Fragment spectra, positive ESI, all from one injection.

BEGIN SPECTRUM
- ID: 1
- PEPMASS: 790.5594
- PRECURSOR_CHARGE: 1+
1. m_z:89.0655, relInt:12
2. m_z:100.1245, relInt:6
3. m_z:125.0003, relInt:10, annotation:C2H6O4P+
4. m_z:133.0932, relInt:8
5. m_z:149.0985, relInt:6
6. m_z:156.9516, relInt:6
7. m_z:175.1303, relInt:6
8. m_z:177.1246, relInt:7
9. m_z:179.1329, relInt:5
10. m_z:181.0829, relInt:6
11. m_z:183.2184, relInt:5
12. m_z:184.0758, relInt:100, annotation:C12H10NO+
13. m_z:185.0799, relInt:19
14. m_z:238.1387, relInt:7
15. m_z:265.1590, relInt:6, annotation:C19H21O+
16. m_z:275.1529, relInt:5
17. m_z:275.1760, relInt:6, annotation:C14H28O3P+
18. m_z:309.1659, relInt:5
19. m_z:341.1506, relInt:6, annotation:C17H26O5P+
20. m_z:353.1649, relInt:7
21. m_z:384.1765, relInt:5
22. m_z:555.7252, relInt:7
23. m_z:606.5482, relInt:6, annotation:C38H72NO4+
24. m_z:641.3544, relInt:6
25. m_z:650.4782, relInt:5, annotation:C34H69NO8P+
26. m_z:772.5462, relInt:11, annotation:C42H79NO9P+ loss of H2O
27. m_z:788.5223, relInt:10
28. m_z:790.5554, relInt:17, annotation:C42H81NO10P+ (precursor)
END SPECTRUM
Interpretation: Ion formula C42H81NO10P+; adduct and structure open. Class: Glycerophospholipids. RT = 571 s

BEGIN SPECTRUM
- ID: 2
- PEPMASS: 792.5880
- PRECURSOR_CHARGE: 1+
1. m_z:125.0825, relInt:7
2. m_z:127.1495, relInt:7
3. m_z:133.0851, relInt:6
4. m_z:184.0744, relInt:33, annotation:C5H15NO4P+
5. m_z:193.0849, relInt:7, annotation:C11H13O3+
6. m_z:244.1111, relInt:8
7. m_z:254.1410, relInt:7
8. m_z:265.9719, relInt:8
9. m_z:273.2700, relInt:7
10. m_z:278.1151, relInt:9, annotation:C11H21NO5P+
11. m_z:328.2123, relInt:7
12. m_z:341.1461, relInt:7
13. m_z:423.7736, relInt:7
14. m_z:448.4456, relInt:6
15. m_z:472.9550, relInt:6
16. m_z:478.3176, relInt:7
17. m_z:479.4138, relInt:7, annotation:C33H53NO+•
18. m_z:537.4089, relInt:8, annotation:C32H58O4P+
19. m_z:547.3593, relInt:6
20. m_z:571.2725, relInt:6
21. m_z:626.4750, relInt:7
22. m_z:657.2993, relInt:7
23. m_z:731.7606, relInt:7
24. m_z:737.4608, relInt:6
25. m_z:780.6835, relInt:10
26. m_z:789.5519, relInt:11
27. m_z:790.1372, relInt:8
28. m_z:792.5938, relInt:100, annotation:C46H83NO7P+ (precursor)
END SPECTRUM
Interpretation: ether phosphatidylcholine; PC O-38:6; C46H82NO7P; [M+H]+. Only the total of carbons and double bonds is known. RT = 588 s

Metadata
Organism or sample type: Mus musculus
Mass spectrometer: maXis
Study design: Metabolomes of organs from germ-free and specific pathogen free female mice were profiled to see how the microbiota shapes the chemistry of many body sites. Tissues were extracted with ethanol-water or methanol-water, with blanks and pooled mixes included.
This injection: genotype: germ free; sex: female; method: extraction methanol-water (1:1); C18 positive ESI; extract: methanol-water (1:1); health: healthy
Study: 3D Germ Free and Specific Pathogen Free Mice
